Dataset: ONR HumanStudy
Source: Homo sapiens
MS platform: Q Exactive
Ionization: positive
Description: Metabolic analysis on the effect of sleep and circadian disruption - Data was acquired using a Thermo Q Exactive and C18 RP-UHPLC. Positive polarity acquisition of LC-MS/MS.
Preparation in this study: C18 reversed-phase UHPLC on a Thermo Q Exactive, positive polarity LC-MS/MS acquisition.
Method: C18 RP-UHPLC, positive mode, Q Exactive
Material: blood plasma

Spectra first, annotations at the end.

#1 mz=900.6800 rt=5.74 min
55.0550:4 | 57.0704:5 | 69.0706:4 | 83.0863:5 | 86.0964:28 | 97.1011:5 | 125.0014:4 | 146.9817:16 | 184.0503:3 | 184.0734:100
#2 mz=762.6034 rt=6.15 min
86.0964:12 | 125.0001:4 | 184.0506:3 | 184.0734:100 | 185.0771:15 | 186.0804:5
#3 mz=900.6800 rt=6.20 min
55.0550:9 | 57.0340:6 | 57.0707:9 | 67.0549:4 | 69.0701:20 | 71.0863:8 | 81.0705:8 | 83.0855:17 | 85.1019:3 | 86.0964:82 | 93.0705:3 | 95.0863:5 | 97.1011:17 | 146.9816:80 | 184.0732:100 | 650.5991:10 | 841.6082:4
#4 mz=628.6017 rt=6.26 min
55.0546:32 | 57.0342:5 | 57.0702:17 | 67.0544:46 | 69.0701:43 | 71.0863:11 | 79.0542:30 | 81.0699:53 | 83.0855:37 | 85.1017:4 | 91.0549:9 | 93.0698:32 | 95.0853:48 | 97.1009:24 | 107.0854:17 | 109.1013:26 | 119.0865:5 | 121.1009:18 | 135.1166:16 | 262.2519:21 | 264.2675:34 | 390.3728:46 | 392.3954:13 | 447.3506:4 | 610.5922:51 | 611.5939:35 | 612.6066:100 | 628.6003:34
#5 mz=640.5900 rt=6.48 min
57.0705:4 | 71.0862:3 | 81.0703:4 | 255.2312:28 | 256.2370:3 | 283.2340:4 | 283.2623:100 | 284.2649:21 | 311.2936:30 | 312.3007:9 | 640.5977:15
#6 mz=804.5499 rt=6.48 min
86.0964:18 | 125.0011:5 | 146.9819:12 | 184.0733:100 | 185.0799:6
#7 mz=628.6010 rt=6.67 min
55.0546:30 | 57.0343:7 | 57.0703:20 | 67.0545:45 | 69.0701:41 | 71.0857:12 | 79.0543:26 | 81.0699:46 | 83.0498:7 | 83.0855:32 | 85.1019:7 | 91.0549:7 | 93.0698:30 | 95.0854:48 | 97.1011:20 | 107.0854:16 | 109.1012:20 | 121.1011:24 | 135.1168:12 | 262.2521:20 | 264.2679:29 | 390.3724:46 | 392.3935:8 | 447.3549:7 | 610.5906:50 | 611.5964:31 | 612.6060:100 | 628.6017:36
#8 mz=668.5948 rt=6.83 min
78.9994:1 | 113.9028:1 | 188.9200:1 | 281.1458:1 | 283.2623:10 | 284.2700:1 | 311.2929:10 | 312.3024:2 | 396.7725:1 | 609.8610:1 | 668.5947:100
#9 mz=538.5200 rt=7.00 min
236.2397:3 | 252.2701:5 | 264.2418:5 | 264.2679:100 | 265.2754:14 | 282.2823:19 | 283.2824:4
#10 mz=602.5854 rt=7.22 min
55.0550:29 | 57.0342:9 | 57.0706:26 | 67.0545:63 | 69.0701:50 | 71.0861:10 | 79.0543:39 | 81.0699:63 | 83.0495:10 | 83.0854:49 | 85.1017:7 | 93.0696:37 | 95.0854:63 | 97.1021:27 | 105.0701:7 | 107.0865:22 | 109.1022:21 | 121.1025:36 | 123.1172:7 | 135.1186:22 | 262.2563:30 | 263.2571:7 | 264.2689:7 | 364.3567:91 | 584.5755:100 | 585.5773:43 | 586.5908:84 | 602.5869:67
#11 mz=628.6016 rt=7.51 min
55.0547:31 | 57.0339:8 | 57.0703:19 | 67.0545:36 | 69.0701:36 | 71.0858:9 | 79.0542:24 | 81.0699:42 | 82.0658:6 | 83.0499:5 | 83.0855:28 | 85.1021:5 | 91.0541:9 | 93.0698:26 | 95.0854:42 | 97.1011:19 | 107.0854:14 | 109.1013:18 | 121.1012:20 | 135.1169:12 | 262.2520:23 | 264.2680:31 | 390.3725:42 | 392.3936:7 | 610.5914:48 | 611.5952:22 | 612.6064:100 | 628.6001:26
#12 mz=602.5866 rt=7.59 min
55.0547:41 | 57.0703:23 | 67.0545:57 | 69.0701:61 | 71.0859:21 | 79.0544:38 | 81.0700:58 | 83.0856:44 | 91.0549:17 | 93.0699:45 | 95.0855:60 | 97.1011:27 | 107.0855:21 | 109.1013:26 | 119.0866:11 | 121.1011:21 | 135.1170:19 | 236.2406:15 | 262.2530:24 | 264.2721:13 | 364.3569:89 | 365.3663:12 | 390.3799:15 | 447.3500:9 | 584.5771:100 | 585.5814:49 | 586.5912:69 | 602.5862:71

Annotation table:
1 (900.6800): Composition C52H96NNaO7P+; not identified further. This ion alone may not settle the call.
Peaks:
- 57.0704 C4H9+
- 69.0706 C5H9+
- 83.0863 C6H11+
- 86.0964 C5H12N+
- 97.1011 C7H13+
- 146.9817 C2H5NaO4P+
2 (762.6034): Lipid: PC 34:0 (C42H84NO8P, [M+H]+). Only the total of carbons and double bonds is known.
Peaks:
- 86.0964 C5H12N+
- 125.0001 C2H6O4P+
- 184.0734 C5H15NO4P+
3 (900.6800): Composition C52H96NNaO7P+; not identified further. This ion alone may not settle the call.
Peaks:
- 55.0550 C4H7+
- 57.0340 C3H5O+
- 57.0707 C4H9+
- 69.0701 C5H9+
- 71.0863 C5H11+
- 81.0705 C6H9+
- 83.0855 C6H11+
- 86.0964 C5H12N+
- 95.0863 C7H11+
- 97.1011 C7H13+
- 146.9816 C2H5NaO4P+
4 (628.6017): ceramide; Cer 42:3;O2; C42H79NO3; [M+H-H2O]+.
Peaks:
- 55.0546 C4H7+
- 57.0342 C3H5O+
- 57.0702 C4H9+
- 67.0544 C5H7+
- 69.0701 C5H9+
- 71.0863 C5H11+
- 79.0542 C6H7+
- 81.0699 C6H9+
- 83.0855 C6H11+
- 85.1017 C6H13+
- 91.0549 C7H7+
- 93.0698 C7H9+
- 95.0853 C7H11+
- 97.1009 C7H13+
- 107.0854 C8H11+
- 109.1013 C8H13+
- 119.0865 C9H11+
- 121.1009 C9H13+
- 135.1166 C10H15+
- 262.2519 C18H32N+
- 264.2675 C18H34N+
- 390.3728 C26H48NO+
- 610.5922 C42H76NO+ (H2O lost)
- 628.6003 C42H78NO2+ (precursor)
5 (640.5900): Best ion formula, uncertain: C39H78NO5+.
Peaks:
- 255.2312 C16H31O2+
- 283.2623 C18H35O2+
- 311.2936 C20H39O2+
6 (804.5499): Ion C46H79NO8P+, likely [M+H]+ of C46H78NO8P; structure open.
Peaks:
- 86.0964 C5H12N+
- 184.0733 C5H15NO4P+
- 185.0799 C9H13O4+
7 (628.6010): Formula only (level 4): ion C42H78NO2+; adduct uncertain.
Peaks:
- 55.0546 C4H7+
- 57.0343 C3H5O+
- 57.0703 C4H9+
- 67.0545 C5H7+
- 69.0701 C5H9+
- 71.0857 C5H11+
- 79.0543 C6H7+
- 81.0699 C6H9+
- 83.0498 C5H7O+
- 83.0855 C6H11+
- 85.1019 C6H13+
- 91.0549 C7H7+
- 93.0698 C7H9+
- 95.0854 C7H11+
- 97.1011 C7H13+
- 107.0854 C8H11+
- 109.1012 C8H13+
- 121.1011 C9H13+
- 135.1168 C10H15+
- 262.2521 C18H32N+
- 264.2679 C18H34N+
- 390.3724 C26H48NO+
- 610.5906 C42H76NO+ (H2O lost)
- 611.5964 C42H77NO+•
- 628.6017 C42H78NO2+ (precursor)
8 (668.5948): Lipid Cer 42:3;O2 (C42H79NO3, [M+Na]+); chains and positions are not fixed. This ion alone may not settle the call.
Peaks:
- 283.2623 C18H35O2+
- 311.2929 C20H39O2+
- 668.5947 C42H79NNaO3+ (precursor)
9 (538.5200): Lipid Cer 18:1;O2/16:0 (C34H67NO3, [M+H]+), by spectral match.
Peaks:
- 252.2701 C17H34N+
- 264.2679 C18H34N+
10 (602.5854): Level 4: C40H76NO2+.
Peaks:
- 55.0550 C4H7+
- 57.0342 C3H5O+
- 57.0706 C4H9+
- 67.0545 C5H7+
- 69.0701 C5H9+
- 71.0861 C5H11+
- 79.0543 C6H7+
- 81.0699 C6H9+
- 83.0495 C5H7O+
- 83.0854 C6H11+
- 85.1017 C6H13+
- 93.0696 C7H9+
- 95.0854 C7H11+
- 97.1021 C7H13+
- 105.0701 C8H9+
- 107.0865 C8H11+
- 123.1172 C9H15+
- 264.2689 C18H34N+
- 364.3567 C24H46NO+
- 584.5755 C40H74NO+ (H2O lost)
- 602.5869 C40H76NO2+ (precursor)
11 (628.6016): Fragments are those of a ceramide. Mass fits Cer 42:3;O2, C42H79NO3, as [M+H-H2O]+. Sum composition; the individual chains are not resolved.
Peaks:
- 55.0547 C4H7+
- 57.0339 C3H5O+
- 57.0703 C4H9+
- 67.0545 C5H7+
- 69.0701 C5H9+
- 71.0858 C5H11+
- 79.0542 C6H7+
- 81.0699 C6H9+
- 82.0658 C5H8N+
- 83.0499 C5H7O+
- 83.0855 C6H11+
- 85.1021 C6H13+
- 91.0541 C7H7+
- 93.0698 C7H9+
- 95.0854 C7H11+
- 97.1011 C7H13+
- 107.0854 C8H11+
- 109.1013 C8H13+
- 121.1012 C9H13+
- 135.1169 C10H15+
- 262.2520 C18H32N+
- 264.2680 C18H34N+
- 390.3725 C26H48NO+
- 610.5914 C42H76NO+ (H2O lost)
- 628.6001 C42H78NO2+ (precursor)
12 (602.5866): Level 4: C40H76NO2+.
Peaks:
- 55.0547 C4H7+
- 57.0703 C4H9+
- 67.0545 C5H7+
- 69.0701 C5H9+
- 71.0859 C5H11+
- 79.0544 C6H7+
- 81.0700 C6H9+
- 83.0856 C6H11+
- 91.0549 C7H7+
- 93.0699 C7H9+
- 95.0855 C7H11+
- 97.1011 C7H13+
- 107.0855 C8H11+
- 109.1013 C8H13+
- 121.1011 C9H13+
- 135.1170 C10H15+
- 262.2530 C18H32N+
- 364.3569 C24H46NO+
- 584.5771 C40H74NO+ (H2O lost)
- 602.5862 C40H76NO2+ (precursor)
